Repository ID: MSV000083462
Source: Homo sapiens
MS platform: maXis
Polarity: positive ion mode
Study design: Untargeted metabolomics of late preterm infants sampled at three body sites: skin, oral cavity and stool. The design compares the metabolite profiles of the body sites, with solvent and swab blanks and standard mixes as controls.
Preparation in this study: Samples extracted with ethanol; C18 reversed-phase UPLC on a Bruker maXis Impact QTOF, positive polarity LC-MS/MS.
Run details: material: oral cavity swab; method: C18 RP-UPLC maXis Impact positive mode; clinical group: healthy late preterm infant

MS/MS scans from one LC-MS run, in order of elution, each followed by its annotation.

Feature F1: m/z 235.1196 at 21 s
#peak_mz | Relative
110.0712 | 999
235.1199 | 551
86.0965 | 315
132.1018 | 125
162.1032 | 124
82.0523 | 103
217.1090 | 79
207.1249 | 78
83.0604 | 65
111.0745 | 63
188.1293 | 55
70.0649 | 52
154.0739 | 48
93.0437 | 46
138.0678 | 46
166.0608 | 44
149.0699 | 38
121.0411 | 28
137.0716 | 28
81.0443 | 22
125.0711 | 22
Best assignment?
Composition C11H15N4O2+; not identified further. Likely class: Carboxylic acids and derivatives.
Assigned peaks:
70.0649: C4H8N+
83.0604: C4H7N2+
86.0965: C5H12N+
93.0437: C5H5N2+
110.0712: C5H8N3+
162.1032: C9H12N3+ loss of C2H3NO2
166.0608: C7H8N3O2+ loss of C4H7N
207.1249: C10H15N4O+ loss of CO
217.1090: C11H13N4O+ loss of H2O
235.1199: C11H15N4O2+ (precursor)

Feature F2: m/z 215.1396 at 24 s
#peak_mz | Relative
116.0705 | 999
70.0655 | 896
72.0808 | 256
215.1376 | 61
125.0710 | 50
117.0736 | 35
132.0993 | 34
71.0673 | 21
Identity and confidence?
Composition C10H19N2O3+; not identified further. Likely class: Carboxylic acids and derivatives.
Assigned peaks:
70.0655: C4H8N+
72.0808: C4H10N+
116.0705: C5H10NO2+ loss of C5H9NO
125.0710: C6H9N2O+ loss of C4H10O2
215.1376: C10H19N2O3+ (precursor)

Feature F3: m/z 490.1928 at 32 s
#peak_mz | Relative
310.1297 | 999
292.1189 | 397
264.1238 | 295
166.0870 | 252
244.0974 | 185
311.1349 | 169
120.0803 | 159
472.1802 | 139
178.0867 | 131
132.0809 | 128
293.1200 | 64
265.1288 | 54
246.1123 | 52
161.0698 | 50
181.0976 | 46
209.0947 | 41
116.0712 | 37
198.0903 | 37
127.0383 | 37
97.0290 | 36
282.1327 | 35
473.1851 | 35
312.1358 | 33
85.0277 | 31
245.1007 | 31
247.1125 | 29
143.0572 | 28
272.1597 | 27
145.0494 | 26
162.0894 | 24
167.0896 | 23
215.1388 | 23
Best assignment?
Likely formula C21H31NO12 ([M+H]+, ion C21H32NO12+). Likely class: Carboxylic acids and derivatives.
Assigned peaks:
120.0803: C8H10N+
132.0809: C9H10N+
166.0870: C9H12NO2+
178.0867: C10H12NO2+
244.0974: C14H14NO3+
246.1123: C14H16NO3+
264.1238: C14H18NO4+
292.1189: C15H18NO5+
310.1297: C15H20NO6+
472.1802: C21H30NO11+ loss of H2O
Possible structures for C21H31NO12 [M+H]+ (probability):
O=C(O)C(Cc1ccccc1)NCC1(O)OCC(O)C(OC2OC(CO)C(O)C(O)C2O)C1O: 24%
O=C(O)C(Cc1ccccc1)NCC1(O)OC(CO)C(OC2OC(CO)C(O)C(O)C2O)C1O (in silico): 6%
none of these: 70%

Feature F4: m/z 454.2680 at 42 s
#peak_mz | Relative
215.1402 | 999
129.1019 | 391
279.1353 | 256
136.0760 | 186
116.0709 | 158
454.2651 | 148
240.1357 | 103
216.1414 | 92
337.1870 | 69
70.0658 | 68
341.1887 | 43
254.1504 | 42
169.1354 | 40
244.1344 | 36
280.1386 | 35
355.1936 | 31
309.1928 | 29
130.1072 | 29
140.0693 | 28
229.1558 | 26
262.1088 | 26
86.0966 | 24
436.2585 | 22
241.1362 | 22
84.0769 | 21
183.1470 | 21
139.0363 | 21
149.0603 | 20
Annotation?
Likely formula C21H35N5O6 ([M+H]+, ion C21H36N5O6+). Likely class: Polypeptides.
Assigned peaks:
70.0658: C4H8N+
116.0709: C5H10NO2+
129.1019: C6H13N2O+
136.0760: C8H10NO+
215.1402: C10H19N2O3+
240.1357: C11H18N3O3+
254.1504: C12H20N3O3+
279.1353: C14H19N2O4+
337.1870: C16H25N4O4+
341.1887: C20H25N2O3+
454.2651: C21H36N5O6+ (precursor)
Possible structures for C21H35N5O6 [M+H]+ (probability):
CC(C)C(NC(=O)C1CCCN1C(=O)C(CCCCN)NC(=O)C1CCC(=O)N1)C(=O)O (in silico): 22%
none of these: 78%

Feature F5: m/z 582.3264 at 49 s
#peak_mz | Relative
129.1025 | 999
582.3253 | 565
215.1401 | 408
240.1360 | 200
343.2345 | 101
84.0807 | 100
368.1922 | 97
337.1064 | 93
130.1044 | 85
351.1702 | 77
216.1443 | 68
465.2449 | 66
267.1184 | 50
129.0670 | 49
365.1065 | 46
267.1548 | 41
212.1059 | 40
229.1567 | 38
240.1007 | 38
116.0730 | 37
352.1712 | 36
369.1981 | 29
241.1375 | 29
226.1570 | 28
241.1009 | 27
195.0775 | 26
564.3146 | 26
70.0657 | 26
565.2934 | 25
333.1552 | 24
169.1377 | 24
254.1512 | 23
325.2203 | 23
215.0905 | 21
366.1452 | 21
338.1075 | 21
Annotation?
Likely formula C26H43N7O8 ([M+H]+, ion C26H44N7O8+). Likely class: Polypeptides.
Assigned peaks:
84.0807: C5H10N+
129.0670: C5H9N2O2+
129.1025: C6H13N2O+
215.1401: C10H19N2O3+
240.1360: C11H18N3O3+
337.1064: C15H17N2O7+
343.2345: C16H31N4O4+
351.1702: C16H23N4O5+
465.2449: C21H33N6O6+
582.3253: C26H44N7O8+ (precursor)

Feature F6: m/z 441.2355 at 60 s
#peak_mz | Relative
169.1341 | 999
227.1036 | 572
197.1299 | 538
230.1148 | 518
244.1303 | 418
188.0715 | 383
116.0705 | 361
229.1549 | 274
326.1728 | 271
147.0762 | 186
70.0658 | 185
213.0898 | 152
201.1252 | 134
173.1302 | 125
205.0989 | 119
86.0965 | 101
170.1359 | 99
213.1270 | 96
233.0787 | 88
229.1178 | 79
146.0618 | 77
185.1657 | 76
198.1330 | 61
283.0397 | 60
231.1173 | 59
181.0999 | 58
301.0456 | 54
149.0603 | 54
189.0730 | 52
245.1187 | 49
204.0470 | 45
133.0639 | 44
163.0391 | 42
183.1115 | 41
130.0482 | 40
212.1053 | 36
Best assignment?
Likely formula C20H32N4O7 ([M+H]+, ion C20H33N4O7+).
Assigned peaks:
70.0658: C4H8N+
86.0965: C5H12N+
116.0705: C5H10NO2+
146.0618: C9H8NO+
147.0762: C5H11N2O3+
149.0603: C9H9O2+
163.0391: C9H7O3+
169.1341: C9H17N2O+
173.1302: C8H17N2O2+
185.1657: C10H21N2O+
188.0715: C11H10NO2+
197.1299: C10H17N2O2+
201.1252: C9H17N2O3+
205.0989: C11H13N2O2+
213.1270: C15H17O+
227.1036: C10H15N2O4+
229.1178: C10H17N2O4+
229.1549: C11H21N2O3+
230.1148: C9H16N3O4+
233.0787: C8H13N2O6+
244.1303: C10H18N3O4+
245.1187: C15H17O3+
326.1728: C15H24N3O5+
Possible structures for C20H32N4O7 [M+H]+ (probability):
CC(C)C(NC(=O)C1CCCN1)C(=O)NC(CCC(=O)O)C(=O)N1CCCC1C(=O)O (in silico): 14%
none of these: 86%

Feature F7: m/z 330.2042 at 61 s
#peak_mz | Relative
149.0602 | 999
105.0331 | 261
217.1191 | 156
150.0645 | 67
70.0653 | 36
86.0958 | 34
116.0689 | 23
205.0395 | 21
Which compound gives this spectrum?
Composition C15H28N3O5+; not identified further. Another ion of the same compound would help confirm this.
Assigned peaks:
105.0331: C7H5O+
149.0602: C9H9O2+
217.1191: C9H17N2O4+

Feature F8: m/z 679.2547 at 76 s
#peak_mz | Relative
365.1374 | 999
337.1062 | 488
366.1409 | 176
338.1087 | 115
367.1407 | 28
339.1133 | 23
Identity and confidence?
Unassigned.

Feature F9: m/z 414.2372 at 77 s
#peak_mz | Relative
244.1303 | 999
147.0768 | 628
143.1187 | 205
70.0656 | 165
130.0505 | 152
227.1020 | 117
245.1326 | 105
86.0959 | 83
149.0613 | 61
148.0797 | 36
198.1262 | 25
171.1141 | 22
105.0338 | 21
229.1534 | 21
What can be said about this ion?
Likely formula C18H31N5O6 ([M+H]+, ion C18H32N5O6+). Likely class: Polypeptides.
Assigned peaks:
70.0656: C4H8N+
86.0959: C5H12N+
130.0505: C5H8NO3+
143.1187: C7H15N2O+
147.0768: C5H11N2O3+
149.0613: C9H9O2+
244.1303: C10H18N3O4+
Possible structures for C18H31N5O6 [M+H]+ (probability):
CCC(C)C(NC(=O)CN)C(=O)N1CCCC1C(=O)NC(CCC(N)=O)C(=O)O (in silico): 11%
CC(C)CC(NC(=O)CN)C(=O)N1CCCC1C(=O)NC(CCC(N)=O)C(=O)O (in silico): 5%
none of these: 84%

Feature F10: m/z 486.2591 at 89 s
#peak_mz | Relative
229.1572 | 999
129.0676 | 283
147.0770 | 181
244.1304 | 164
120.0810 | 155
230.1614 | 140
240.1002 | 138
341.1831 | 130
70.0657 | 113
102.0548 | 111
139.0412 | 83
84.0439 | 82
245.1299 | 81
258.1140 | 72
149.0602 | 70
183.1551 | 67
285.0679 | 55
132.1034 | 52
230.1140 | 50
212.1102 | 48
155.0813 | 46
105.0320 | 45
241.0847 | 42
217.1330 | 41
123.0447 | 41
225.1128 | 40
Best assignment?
Likely formula C21H35N5O8 ([M+H]+, ion C21H36N5O8+).
Assigned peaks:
70.0657: C4H8N+
84.0439: C4H6NO+
102.0548: C4H8NO2+
120.0810: C8H10N+
123.0447: C7H7O2+
129.0676: C5H9N2O2+
132.1034: C6H14NO2+
147.0770: C5H11N2O3+
149.0602: C9H9O2+
155.0813: C7H11N2O2+
217.1330: C13H17N2O+
230.1140: C9H16N3O4+
244.1304: C10H18N3O4+
245.1299: C14H17N2O2+
258.1140: C15H16NO3+
341.1831: C15H25N4O5+

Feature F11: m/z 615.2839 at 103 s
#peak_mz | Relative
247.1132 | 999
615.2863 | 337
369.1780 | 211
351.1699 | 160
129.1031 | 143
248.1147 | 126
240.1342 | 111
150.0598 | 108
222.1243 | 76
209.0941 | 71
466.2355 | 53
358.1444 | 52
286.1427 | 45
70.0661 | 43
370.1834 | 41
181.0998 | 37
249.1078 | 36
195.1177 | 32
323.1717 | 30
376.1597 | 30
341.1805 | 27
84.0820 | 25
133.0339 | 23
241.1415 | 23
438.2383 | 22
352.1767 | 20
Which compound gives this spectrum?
Likely formula C26H42N6O9S ([M+H]+, ion C26H43N6O9S+). Likely class: Polypeptides.
Assigned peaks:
70.0661: C4H8N+
129.1031: C6H13N2O+
150.0598: C5H12NO2S+
209.0941: C10H13N2O3+
222.1243: C11H16N3O2+
240.1342: C11H18N3O3+
615.2863: C26H43N6O9S+ (precursor)
Possible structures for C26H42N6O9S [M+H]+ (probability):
CSCCC(NC(=O)C1CCCN1C(=O)C(CCC(=O)O)NC(=O)C(CCCCN)NC(=O)C1CCC(=O)N1)C(=O)O (in silico): 23%
none of these: 77%

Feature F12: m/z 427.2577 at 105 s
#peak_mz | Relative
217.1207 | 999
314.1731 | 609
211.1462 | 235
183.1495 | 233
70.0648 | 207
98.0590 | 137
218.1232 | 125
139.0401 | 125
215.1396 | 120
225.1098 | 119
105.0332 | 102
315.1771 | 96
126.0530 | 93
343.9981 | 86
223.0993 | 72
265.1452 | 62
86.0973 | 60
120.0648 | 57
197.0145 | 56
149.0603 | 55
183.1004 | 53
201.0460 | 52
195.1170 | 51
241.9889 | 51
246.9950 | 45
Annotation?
Likely formula C20H34N4O6 ([M+H]+, ion C20H35N4O6+). Likely class: Polypeptides.
Assigned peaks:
70.0648: C4H8N+
86.0973: C5H12N+
105.0332: C7H5O+
120.0648: C4H10NO3+
139.0401: C7H7O3+
149.0603: C9H9O2+
183.1495: C10H19N2O+
195.1170: C15H15+
211.1462: C11H19N2O2+
215.1396: C10H19N2O3+
217.1207: C9H17N2O4+
223.0993: C13H11N4+
225.1098: C7H17N2O6+
265.1452: C15H21O4+
Possible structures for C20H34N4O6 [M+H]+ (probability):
CCC(C)C(N)C(=O)N1CCCC1C(=O)N1CCCC1C(=O)NC(C(=O)O)C(C)O (in silico): 12%
CC(C)CC(N)C(=O)N1CCCC1C(=O)N1CCCC1C(=O)NC(C(=O)O)C(C)O (in silico): 6%
none of these: 82%

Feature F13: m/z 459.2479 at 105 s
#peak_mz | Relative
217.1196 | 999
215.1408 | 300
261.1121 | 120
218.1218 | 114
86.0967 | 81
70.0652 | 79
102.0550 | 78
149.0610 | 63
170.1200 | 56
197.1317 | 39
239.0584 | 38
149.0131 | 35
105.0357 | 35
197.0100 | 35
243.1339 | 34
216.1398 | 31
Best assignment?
Likely formula C20H34N4O8 ([M+H]+, ion C20H35N4O8+). Likely class: Polypeptides.
Assigned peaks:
70.0652: C4H8N+
86.0967: C5H12N+
102.0550: C4H8NO2+
149.0610: C9H9O2+
215.1408: C10H19N2O3+
217.1196: C9H17N2O4+
Possible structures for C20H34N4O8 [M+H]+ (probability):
CCC(C)C(NC(=O)C(N)CCC(=O)O)C(=O)N1CCCC1C(=O)NC(C(=O)O)C(C)O (in silico): 16%
CC(C)CC(NC(=O)C(N)CCC(=O)O)C(=O)N1CCCC1C(=O)NC(C(=O)O)C(C)O (in silico): 4%
none of these: 80%

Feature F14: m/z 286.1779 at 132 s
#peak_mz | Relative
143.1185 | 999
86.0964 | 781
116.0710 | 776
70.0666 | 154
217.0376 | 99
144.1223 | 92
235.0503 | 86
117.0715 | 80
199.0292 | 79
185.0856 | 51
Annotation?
Likely formula C13H23N3O4 ([M+H]+, ion C13H24N3O4+). Likely class: Carboxylic acids and derivatives.
Assigned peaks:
70.0666: C4H8N+
86.0964: C5H12N+
116.0710: C5H10NO2+
143.1185: C7H15N2O+
Possible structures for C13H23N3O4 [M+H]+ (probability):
Gly-Ile-Pro, CCC(C)C(NC(=O)CN)C(=O)N1CCCC1C(=O)O: 46%
Gly-Leu-Pro, CC(C)CC(NC(=O)CN)C(=O)N1CCCC1C(=O)O: 4%
none of these: 50%

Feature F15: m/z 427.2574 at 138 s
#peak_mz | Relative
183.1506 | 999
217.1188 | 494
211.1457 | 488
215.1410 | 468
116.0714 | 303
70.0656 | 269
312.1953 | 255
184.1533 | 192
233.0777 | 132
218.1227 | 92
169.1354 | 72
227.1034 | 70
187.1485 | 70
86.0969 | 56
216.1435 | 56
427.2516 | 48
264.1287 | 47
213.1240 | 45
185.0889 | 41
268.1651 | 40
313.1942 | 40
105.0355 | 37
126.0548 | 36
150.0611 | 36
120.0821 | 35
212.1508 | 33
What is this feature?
Likely formula C20H34N4O6 ([M+H]+, ion C20H35N4O6+).
Assigned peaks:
70.0656: C4H8N+
86.0969: C5H12N+
116.0714: C5H10NO2+
169.1354: C9H17N2O+
183.1506: C10H19N2O+
187.1485: C14H19+
211.1457: C11H19N2O2+
213.1240: C10H17N2O3+
215.1410: C10H19N2O3+
217.1188: C9H17N2O4+
227.1034: C10H15N2O4+
233.0777: C8H13N2O6+
268.1651: C13H22N3O3+
313.1942: C19H25N2O2+
427.2516: C20H35N4O6+ (precursor)

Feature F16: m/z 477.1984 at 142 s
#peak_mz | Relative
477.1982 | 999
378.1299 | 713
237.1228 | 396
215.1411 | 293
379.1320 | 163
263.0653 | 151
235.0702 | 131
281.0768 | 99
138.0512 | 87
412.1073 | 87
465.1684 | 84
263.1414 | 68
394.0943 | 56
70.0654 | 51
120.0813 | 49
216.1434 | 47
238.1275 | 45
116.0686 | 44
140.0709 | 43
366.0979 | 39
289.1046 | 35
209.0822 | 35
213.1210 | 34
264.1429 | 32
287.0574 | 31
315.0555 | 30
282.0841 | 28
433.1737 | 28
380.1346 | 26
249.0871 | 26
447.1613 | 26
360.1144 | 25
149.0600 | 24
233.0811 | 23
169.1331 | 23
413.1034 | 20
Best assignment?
Likely formula C20H30N4O8 ([M+Na]+, ion C20H30N4NaO8+). Likely class: Polypeptides.
Assigned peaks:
70.0654: C4H8N+
120.0813: C8H10N+
140.0709: C7H10NO2+
477.1982: C20H30N4NaO8+ (precursor)
Possible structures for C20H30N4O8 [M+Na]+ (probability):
CC(C)C(NC(=O)C1CCCN1C(=O)C(CCC(=O)O)NC(=O)C1CCC(=O)N1)C(=O)O (in silico): 23%
none of these: 77%

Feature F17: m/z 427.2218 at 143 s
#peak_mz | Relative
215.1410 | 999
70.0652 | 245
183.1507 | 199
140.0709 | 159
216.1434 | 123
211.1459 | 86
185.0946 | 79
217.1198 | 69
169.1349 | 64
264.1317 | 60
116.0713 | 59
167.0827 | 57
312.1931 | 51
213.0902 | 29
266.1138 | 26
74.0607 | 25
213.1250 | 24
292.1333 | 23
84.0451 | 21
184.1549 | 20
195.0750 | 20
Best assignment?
Likely formula C19H30N4O7 ([M+H]+, ion C19H31N4O7+). Likely class: Polypeptides.
Assigned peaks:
70.0652: C4H8N+
116.0713: C5H10NO2+
140.0709: C7H10NO2+
167.0827: C8H11N2O2+
169.1349: C9H17N2O+
183.1507: C10H19N2O+
211.1459: C11H19N2O2+
215.1410: C10H19N2O3+
217.1198: C9H17N2O4+
312.1931: C15H26N3O4+

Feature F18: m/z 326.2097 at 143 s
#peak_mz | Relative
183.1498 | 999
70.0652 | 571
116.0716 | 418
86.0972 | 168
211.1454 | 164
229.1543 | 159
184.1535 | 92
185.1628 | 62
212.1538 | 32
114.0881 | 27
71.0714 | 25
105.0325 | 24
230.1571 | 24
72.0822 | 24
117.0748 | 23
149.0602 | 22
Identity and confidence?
Likely formula C16H27N3O4 ([M+H]+, ion C16H28N3O4+). Likely class: Carboxylic acids and derivatives.
Assigned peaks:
70.0652: C4H8N+
86.0972: C5H12N+
116.0716: C5H10NO2+
183.1498: C10H19N2O+
211.1454: C11H19N2O2+
229.1543: C11H21N2O3+ loss of C5H7NO
Possible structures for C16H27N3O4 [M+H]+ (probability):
Pro-Leu-Pro, CC(C)CC(NC(=O)C1CCCN1)C(=O)N1CCCC1C(=O)O: 21%
Pro-Ile-Pro, CCC(C)C(NC(=O)C1CCCN1)C(=O)N1CCCC1C(=O)O: 18%
none of these: 61%
